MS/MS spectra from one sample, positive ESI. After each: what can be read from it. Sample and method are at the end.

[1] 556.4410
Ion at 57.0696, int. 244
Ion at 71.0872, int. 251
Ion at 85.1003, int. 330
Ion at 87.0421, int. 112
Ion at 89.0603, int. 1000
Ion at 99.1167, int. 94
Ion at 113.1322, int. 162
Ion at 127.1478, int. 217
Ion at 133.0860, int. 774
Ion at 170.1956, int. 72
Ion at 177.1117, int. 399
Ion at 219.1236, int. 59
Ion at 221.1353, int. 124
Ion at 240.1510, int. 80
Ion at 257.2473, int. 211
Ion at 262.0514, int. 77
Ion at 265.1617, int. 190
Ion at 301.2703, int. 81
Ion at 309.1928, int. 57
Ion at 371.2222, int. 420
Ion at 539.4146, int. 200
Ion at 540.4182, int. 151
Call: C28H62NO9+; most likely C28H58O9 as [M+NH4]+. No structure assigned. Class: Organooxygen compounds. RT 4.8 min.
Structure candidates for C28H58O9 [M+NH4]+, most likely first: Octaethylene glycol monododecyl ether, CCCCCCCCCCCCOCCOCCOCCOCCOCCOCCOCCOCCO (0.50); not listed (0.50)

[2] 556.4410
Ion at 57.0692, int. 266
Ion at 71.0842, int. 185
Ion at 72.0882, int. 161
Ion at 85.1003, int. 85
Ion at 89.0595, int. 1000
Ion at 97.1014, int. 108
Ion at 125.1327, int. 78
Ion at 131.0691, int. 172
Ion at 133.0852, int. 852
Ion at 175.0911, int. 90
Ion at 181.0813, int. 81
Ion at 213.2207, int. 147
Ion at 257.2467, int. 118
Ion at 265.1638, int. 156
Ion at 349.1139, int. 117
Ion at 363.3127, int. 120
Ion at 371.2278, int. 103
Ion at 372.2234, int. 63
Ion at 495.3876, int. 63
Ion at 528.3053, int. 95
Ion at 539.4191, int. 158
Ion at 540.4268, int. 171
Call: C28H62NO9+; most likely C28H58O9 as [M+NH4]+. No structure assigned. Class: Organooxygen compounds. RT 4.9 min.
Structure candidates for C28H58O9 [M+NH4]+, most likely first: Octaethylene glycol monododecyl ether, CCCCCCCCCCCCOCCOCCOCCOCCOCCOCCOCCOCCO (0.50); not listed (0.50)

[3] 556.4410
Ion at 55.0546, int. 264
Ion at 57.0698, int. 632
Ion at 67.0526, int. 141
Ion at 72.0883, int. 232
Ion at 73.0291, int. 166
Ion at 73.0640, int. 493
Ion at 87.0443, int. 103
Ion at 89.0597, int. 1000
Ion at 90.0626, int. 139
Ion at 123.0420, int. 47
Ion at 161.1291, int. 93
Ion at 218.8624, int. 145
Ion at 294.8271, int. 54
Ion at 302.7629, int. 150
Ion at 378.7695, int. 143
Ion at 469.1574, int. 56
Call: Peaks explained: 89.0597 C4H9O2+, 73.0640 C4H9O+, 57.0698 C4H9+. C28H62NO9+; most likely C28H58O9 as [M+NH4]+. No structure assigned. Class: Organooxygen compounds. RT 4.9 min.
Structure candidates for C28H58O9 [M+NH4]+, most likely first: Octaethylene glycol monododecyl ether, CCCCCCCCCCCCOCCOCCOCCOCCOCCOCCOCCOCCO (0.45); CCCCCCCCOCCOCCOCCOCCOCCOCCOCCOCCOCCCC (0.04); CCCCCCOCCOCCOCCOCCOCCOCCOCCOCCOCCCCCC (0.04); not listed (0.47)

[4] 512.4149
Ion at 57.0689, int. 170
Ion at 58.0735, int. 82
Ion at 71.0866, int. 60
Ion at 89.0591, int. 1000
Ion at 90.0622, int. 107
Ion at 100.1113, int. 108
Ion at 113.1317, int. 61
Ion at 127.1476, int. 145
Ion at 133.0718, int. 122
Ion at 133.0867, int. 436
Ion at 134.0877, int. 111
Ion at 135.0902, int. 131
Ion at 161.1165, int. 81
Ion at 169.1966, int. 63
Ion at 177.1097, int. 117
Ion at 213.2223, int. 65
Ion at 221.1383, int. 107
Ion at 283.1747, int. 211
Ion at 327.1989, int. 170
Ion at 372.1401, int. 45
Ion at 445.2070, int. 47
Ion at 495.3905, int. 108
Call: Main product ions: 133.0867 C6H13O3+, 89.0591 C4H9O2+. The ion is C26H58NO8+. Class: Organooxygen compounds. RT 4.9 min.

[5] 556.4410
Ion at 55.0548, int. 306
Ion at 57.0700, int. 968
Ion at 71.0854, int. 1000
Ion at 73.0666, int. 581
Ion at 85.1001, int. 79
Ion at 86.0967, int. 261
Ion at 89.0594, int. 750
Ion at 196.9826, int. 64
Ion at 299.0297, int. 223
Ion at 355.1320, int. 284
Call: Main product ions: 89.0594 C4H9O2+, 71.0854 C5H11+, 57.0700 C4H9+. The ion is C28H62NO9+. Class: Organooxygen compounds. RT 4.9 min.

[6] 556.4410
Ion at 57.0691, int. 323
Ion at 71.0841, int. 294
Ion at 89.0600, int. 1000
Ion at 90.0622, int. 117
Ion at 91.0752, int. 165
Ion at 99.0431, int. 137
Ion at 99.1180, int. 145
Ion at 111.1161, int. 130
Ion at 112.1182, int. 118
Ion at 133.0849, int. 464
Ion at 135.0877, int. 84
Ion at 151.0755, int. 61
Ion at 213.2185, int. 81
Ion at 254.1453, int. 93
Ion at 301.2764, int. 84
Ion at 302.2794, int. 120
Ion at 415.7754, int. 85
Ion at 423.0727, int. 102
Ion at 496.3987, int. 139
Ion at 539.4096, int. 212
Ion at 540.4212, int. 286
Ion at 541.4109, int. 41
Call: C28H62NO9+; most likely C28H58O9 as [M+NH4]+. No structure assigned. Class: Organooxygen compounds. RT 4.9 min.
Structure candidates for C28H58O9 [M+NH4]+, most likely first: Octaethylene glycol monododecyl ether, CCCCCCCCCCCCOCCOCCOCCOCCOCCOCCOCCOCCO (0.50); CCCCCCCOCCOCCOCCOCCOCCOCCOCCOCCOCCCCC (0.10); CCCCCCOCCOCCOCCOCCOCCOCCOCCOCCOCCCCCC (0.05); not listed (0.35)

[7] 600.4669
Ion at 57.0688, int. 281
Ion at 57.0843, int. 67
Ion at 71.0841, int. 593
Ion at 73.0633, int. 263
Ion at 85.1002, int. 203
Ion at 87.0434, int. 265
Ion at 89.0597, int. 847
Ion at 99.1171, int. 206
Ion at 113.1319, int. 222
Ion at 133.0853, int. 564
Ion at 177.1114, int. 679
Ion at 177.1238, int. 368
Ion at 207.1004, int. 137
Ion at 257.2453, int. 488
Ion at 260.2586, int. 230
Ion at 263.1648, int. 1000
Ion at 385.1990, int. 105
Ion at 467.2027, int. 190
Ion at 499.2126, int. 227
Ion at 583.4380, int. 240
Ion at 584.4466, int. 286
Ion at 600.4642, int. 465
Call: Fragments: 583.4380 C30H63O10+, 263.1648 C16H23O3+, 177.1114 C8H17O4+, 133.0853 C6H13O3+, 89.0597 C4H9O2+, 87.0434 C4H7O2+. The ion is C30H66NO10+. Class: Organooxygen compounds. RT 4.9 min.

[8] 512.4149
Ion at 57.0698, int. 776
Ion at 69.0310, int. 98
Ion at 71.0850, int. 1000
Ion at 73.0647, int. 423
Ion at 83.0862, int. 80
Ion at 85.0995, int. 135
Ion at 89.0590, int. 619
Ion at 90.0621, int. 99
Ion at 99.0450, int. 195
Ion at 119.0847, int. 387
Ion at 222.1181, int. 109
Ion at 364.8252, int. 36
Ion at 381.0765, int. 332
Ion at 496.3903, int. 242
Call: C26H58NO8+; most likely C26H54O8 as [M+NH4]+. No structure assigned. Class: Organooxygen compounds. RT 5.0 min.
Structure candidates for C26H54O8 [M+NH4]+, most likely first: Dodecylheptaglycol, CCCCCCCCCCCCOCCOCCOCCOCCOCCOCCOCCO (0.53); not listed (0.47)

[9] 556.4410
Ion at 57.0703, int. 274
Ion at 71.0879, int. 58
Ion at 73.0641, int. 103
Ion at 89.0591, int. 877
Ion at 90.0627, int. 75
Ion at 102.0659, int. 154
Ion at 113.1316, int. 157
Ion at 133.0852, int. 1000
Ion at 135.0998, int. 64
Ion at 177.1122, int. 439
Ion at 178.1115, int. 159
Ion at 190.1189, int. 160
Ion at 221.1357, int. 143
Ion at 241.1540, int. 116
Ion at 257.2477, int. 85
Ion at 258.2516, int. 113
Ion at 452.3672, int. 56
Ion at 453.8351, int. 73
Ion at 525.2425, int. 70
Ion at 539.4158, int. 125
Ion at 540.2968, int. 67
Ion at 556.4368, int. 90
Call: Main product ions: 177.1122 C8H17O4+, 133.0852 C6H13O3+, 89.0591 C4H9O2+. C28H62NO9+; most likely C28H58O9 as [M+NH4]+. No structure assigned. Class: Organooxygen compounds. RT 5.0 min.
Structure candidates for C28H58O9 [M+NH4]+, most likely first: Octaethylene glycol monododecyl ether, CCCCCCCCCCCCOCCOCCOCCOCCOCCOCCOCCOCCO (0.50); CCCCCCOCCOCCOCCOCCOCCOCCOCCOCCOCCCCCC (0.13); not listed (0.37)

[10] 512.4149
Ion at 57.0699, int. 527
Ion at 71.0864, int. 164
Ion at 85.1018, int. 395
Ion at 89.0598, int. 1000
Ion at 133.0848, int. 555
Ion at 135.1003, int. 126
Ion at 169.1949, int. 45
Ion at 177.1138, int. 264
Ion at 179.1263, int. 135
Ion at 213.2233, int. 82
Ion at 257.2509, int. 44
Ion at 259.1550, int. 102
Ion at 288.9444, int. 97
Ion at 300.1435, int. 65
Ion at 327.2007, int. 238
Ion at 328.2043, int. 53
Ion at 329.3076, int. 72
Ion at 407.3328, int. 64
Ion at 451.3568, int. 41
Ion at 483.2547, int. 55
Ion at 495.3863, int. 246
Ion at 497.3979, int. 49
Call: The ion is C26H58NO8+. Class: Organooxygen compounds. RT 5.0 min.

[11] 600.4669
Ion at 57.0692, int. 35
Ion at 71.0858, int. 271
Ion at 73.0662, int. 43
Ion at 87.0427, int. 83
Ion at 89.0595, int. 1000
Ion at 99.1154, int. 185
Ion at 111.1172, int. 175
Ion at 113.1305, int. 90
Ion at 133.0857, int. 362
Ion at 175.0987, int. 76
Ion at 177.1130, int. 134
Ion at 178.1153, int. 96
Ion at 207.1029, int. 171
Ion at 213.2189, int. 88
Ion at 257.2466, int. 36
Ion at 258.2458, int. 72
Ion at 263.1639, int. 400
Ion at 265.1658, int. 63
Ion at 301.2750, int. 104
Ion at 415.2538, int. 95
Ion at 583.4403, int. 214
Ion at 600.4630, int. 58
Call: Tentative: Polidocanol (C30H62O10, [M+NH4]+), CCCCCCCCCCCCOCCOCCOCCOCCOCCOCCOCCOCCOCCO, or a close isomer. Chain isomers are possible. Class: Organic oxygen compounds / Organooxygen compounds. RT 5.0 min.

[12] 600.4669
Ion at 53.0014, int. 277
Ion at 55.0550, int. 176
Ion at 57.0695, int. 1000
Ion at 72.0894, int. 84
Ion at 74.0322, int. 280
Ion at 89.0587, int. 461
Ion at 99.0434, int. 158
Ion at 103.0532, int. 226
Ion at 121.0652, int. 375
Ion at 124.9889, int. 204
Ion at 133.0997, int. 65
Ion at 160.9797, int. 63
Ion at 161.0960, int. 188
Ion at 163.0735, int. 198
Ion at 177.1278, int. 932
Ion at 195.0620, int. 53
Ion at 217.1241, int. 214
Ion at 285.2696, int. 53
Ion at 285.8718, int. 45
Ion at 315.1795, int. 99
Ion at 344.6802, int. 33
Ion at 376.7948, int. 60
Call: Polidocanol, CCCCCCCCCCCCOCCOCCOCCOCCOCCOCCOCCOCCOCCO or a close isomer (C30H62O10, [M+NH4]+). Class: Organooxygen compounds. RT 5.0 min.
Structure candidates for C30H62O10 [M+NH4]+, most likely first: Polidocanol, CCCCCCCCCCCCOCCOCCOCCOCCOCCOCCOCCOCCOCCO (0.48); not listed (0.52)

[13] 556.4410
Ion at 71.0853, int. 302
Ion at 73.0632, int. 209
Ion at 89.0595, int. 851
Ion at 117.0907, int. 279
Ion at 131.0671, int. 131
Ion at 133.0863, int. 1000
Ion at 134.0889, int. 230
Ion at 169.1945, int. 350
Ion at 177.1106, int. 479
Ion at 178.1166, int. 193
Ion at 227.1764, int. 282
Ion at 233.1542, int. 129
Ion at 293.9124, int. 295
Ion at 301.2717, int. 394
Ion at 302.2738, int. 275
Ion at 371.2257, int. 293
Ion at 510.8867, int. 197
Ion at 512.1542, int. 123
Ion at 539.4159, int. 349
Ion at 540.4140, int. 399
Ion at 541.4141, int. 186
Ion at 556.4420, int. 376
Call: C28H62NO9+; most likely C28H58O9 as [M+NH4]+. No structure assigned. Class: Organooxygen compounds. RT 5.1 min.
Structure candidates for C28H58O9 [M+NH4]+, most likely first: Octaethylene glycol monododecyl ether, CCCCCCCCCCCCOCCOCCOCCOCCOCCOCCOCCOCCO (0.50); CCCCCCCOCCOCCOCCOCCOCCOCCOCCOCCOCCCCC (0.07); CCCCCCOCCOCCOCCOCCOCCOCCOCCOCCOCCCCCC (0.04); not listed (0.39)

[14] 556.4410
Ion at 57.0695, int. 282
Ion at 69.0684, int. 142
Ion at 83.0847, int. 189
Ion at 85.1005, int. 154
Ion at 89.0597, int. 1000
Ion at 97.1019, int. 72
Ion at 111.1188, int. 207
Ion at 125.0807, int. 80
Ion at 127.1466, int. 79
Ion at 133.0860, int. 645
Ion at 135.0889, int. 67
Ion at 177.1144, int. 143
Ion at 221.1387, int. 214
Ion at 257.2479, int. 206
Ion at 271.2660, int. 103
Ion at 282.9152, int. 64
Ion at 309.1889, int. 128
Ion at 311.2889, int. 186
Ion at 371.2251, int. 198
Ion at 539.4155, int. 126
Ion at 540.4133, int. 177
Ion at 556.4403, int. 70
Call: Fragments: 133.0860 C6H13O3+, 89.0597 C4H9O2+, 57.0695 C4H9+. C28H62NO9+; most likely C28H58O9 as [M+NH4]+. No structure assigned. Class: Organooxygen compounds. RT 5.1 min.
Structure candidates for C28H58O9 [M+NH4]+, most likely first: Octaethylene glycol monododecyl ether, CCCCCCCCCCCCOCCOCCOCCOCCOCCOCCOCCOCCO (0.50); not listed (0.50)

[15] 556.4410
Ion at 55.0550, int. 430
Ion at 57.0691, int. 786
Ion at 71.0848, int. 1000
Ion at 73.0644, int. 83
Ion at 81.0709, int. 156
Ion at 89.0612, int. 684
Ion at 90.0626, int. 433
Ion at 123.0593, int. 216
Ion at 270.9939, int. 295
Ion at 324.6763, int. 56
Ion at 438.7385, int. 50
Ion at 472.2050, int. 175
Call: Peaks explained: 71.0848 C5H11+, 57.0691 C4H9+, 55.0550 C4H7+. C28H62NO9+; most likely C28H58O9 as [M+NH4]+. No structure assigned. Class: Organooxygen compounds. RT 5.2 min.
Structure candidates for C28H58O9 [M+NH4]+, most likely first: Octaethylene glycol monododecyl ether, CCCCCCCCCCCCOCCOCCOCCOCCOCCOCCOCCOCCO (0.45); CCCCCCCCOCCOCCOCCOCCOCCOCCOCCOCCOCCCC (0.08); CCCCCCCCCCCCC(O)COCCOCCOCCOCCOCCOCCOCCO (0.04); not listed (0.43)

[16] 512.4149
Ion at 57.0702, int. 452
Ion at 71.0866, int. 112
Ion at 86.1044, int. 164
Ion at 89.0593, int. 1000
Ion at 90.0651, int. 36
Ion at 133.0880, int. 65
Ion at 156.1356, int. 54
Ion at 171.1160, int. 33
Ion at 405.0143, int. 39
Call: C26H58NO8+; most likely C26H54O8 as [M+NH4]+. No structure assigned. Class: Organooxygen compounds. RT 5.2 min.
Structure candidates for C26H54O8 [M+NH4]+, most likely first: Dodecylheptaglycol, CCCCCCCCCCCCOCCOCCOCCOCCOCCOCCOCCO (0.53); not listed (0.47)

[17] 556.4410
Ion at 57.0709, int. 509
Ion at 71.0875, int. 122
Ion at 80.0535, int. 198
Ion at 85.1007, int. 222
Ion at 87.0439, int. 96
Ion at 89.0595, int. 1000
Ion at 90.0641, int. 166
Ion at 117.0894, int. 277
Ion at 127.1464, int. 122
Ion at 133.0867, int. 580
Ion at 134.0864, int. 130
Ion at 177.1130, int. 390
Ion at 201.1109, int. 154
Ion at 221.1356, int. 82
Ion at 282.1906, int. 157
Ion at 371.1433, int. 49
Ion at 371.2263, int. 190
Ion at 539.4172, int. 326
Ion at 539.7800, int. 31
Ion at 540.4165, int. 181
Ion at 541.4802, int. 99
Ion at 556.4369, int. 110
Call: C28H62NO9+; most likely C28H58O9 as [M+NH4]+. No structure assigned. Class: Organooxygen compounds. RT 5.3 min.
Structure candidates for C28H58O9 [M+NH4]+, most likely first: Octaethylene glycol monododecyl ether, CCCCCCCCCCCCOCCOCCOCCOCCOCCOCCOCCOCCO (0.50); CCCCCCOCCOCCOCCOCCOCCOCCOCCOCCOCCCCCC (0.04); not listed (0.46)

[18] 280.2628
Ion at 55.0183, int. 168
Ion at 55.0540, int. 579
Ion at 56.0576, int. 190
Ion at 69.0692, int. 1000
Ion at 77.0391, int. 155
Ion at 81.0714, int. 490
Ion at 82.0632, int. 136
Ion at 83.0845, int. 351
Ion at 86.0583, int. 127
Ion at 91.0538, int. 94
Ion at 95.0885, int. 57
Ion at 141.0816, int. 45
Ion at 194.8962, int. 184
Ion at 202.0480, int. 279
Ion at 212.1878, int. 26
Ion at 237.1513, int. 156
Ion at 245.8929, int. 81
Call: Main product ions: 83.0845 C6H11+, 69.0692 C5H9+, 55.0540 C4H7+. The ion is C18H34NO+. RT 5.3 min.

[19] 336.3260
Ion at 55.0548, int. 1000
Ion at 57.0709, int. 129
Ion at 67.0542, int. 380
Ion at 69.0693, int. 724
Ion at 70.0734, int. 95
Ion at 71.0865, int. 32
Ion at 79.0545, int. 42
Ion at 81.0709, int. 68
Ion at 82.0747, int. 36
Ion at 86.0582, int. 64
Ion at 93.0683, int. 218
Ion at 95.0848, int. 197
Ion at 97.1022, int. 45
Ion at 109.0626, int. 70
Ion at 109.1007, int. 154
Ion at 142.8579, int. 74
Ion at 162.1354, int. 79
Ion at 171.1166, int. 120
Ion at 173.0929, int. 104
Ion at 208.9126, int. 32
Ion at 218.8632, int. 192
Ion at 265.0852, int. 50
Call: Assigned ions: 95.0848 C7H11+, 69.0693 C5H9+, 67.0542 C5H7+, 55.0548 C4H7+. The ion is C22H42NO+. RT 5.3 min.

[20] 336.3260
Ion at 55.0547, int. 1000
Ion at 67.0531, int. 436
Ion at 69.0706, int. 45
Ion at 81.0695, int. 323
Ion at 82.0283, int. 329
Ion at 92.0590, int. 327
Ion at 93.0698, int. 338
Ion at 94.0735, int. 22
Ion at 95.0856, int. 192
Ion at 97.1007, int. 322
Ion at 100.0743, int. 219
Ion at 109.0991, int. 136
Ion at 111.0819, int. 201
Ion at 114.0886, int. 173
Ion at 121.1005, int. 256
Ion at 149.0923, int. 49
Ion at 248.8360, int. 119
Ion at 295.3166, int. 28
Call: Fragment formulas: 121.1005 C9H13+, 97.1007 C7H13+, 93.0698 C7H9+, 82.0283 C4H4NO+, 81.0695 C6H9+, 55.0547 C4H7+. The ion is C22H42NO+. RT 5.3 min.

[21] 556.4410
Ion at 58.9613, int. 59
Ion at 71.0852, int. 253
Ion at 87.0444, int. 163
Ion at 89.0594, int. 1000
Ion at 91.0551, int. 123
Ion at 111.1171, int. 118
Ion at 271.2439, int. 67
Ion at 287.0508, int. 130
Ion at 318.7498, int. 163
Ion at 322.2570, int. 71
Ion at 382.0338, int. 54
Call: C28H62NO9+; most likely C28H58O9 as [M+NH4]+. No structure assigned. Class: Organooxygen compounds. RT 5.4 min.
Structure candidates for C28H58O9 [M+NH4]+, most likely first: Octaethylene glycol monododecyl ether, CCCCCCCCCCCCOCCOCCOCCOCCOCCOCCOCCOCCO (0.46); CCCCCCCOCCOCCOCCOCCOCCOCCOCCOCCOCCCCC (0.11); CCCCCCOCCOCCOCCOCCOCCOCCOCCOCCOCCCCCC (0.04); not listed (0.39)

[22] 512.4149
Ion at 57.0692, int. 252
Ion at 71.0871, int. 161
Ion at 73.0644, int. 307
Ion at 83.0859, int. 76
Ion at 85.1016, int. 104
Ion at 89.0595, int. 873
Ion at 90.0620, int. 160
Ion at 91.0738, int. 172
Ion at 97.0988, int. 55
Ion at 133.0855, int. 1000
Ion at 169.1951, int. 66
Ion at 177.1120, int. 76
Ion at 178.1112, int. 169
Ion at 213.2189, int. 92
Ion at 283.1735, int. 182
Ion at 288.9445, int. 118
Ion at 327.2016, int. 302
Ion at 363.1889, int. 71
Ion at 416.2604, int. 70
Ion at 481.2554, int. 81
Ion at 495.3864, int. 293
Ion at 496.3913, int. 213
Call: C26H58NO8+; most likely C26H54O8 as [M+NH4]+. No structure assigned. Class: Organooxygen compounds. RT 5.4 min.
Structure candidates for C26H54O8 [M+NH4]+, most likely first: Dodecylheptaglycol, CCCCCCCCCCCCOCCOCCOCCOCCOCCOCCOCCO (0.45); CCCCCCCC(CCCC)OCCOCCOCCOCCOCCOCCOCCO (0.05); CCCCCCOCCOCCOCCOCCOCCOCCOCCOCCCCCC (0.04); not listed (0.46)

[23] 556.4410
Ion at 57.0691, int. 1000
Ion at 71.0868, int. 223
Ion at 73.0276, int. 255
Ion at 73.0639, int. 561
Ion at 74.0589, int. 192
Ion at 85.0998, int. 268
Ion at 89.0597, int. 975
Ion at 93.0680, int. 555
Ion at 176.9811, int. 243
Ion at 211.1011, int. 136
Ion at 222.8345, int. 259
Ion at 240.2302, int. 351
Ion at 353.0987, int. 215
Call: C28H62NO9+; most likely C28H58O9 as [M+NH4]+. No structure assigned. Class: Organooxygen compounds. RT 5.4 min.
Structure candidates for C28H58O9 [M+NH4]+, most likely first: Octaethylene glycol monododecyl ether, CCCCCCCCCCCCOCCOCCOCCOCCOCCOCCOCCOCCO (0.45); CCCCCCOCCOCCOCCOCCOCCOCCOCCOCCOCCCCCC (0.05); not listed (0.50)

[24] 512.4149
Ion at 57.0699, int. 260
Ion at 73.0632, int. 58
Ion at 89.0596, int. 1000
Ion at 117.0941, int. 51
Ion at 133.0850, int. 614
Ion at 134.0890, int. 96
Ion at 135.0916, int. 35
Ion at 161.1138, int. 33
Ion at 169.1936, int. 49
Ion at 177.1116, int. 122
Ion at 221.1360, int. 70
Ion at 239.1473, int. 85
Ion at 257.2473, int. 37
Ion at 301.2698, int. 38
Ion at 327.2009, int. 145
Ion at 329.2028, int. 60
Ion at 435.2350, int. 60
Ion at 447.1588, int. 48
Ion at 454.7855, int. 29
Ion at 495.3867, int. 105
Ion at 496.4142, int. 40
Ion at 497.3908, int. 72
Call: C26H58NO8+; most likely C26H54O8 as [M+NH4]+. No structure assigned. Class: Organooxygen compounds. RT 5.5 min.
Structure candidates for C26H54O8 [M+NH4]+, most likely first: Dodecylheptaglycol, CCCCCCCCCCCCOCCOCCOCCOCCOCCOCCOCCO (0.30); CCCCCCCCCCC(C)OCCOCCOCCOCCOCCOCCOCCO (in silico) (0.05); not listed (0.65)

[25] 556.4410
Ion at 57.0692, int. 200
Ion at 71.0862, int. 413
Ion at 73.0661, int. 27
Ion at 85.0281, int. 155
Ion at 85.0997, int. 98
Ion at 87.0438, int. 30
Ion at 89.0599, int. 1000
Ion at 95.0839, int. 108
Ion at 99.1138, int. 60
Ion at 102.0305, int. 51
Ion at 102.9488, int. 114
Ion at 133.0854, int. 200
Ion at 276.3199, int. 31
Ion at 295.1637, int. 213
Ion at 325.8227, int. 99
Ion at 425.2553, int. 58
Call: Peaks explained: 89.0599 C4H9O2+, 71.0862 C5H11+. The ion is C28H62NO9+. Class: Organooxygen compounds. RT 5.5 min.

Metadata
Sample origin: Tunicata
MS platform: 6545 Q-TOF LC/MS
Study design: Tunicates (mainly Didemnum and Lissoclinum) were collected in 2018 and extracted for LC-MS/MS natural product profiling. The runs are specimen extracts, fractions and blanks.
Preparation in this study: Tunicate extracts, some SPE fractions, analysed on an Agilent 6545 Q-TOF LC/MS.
Method: Agilent 6545 Q-TOF LC/MS
Material: tunicate
Study: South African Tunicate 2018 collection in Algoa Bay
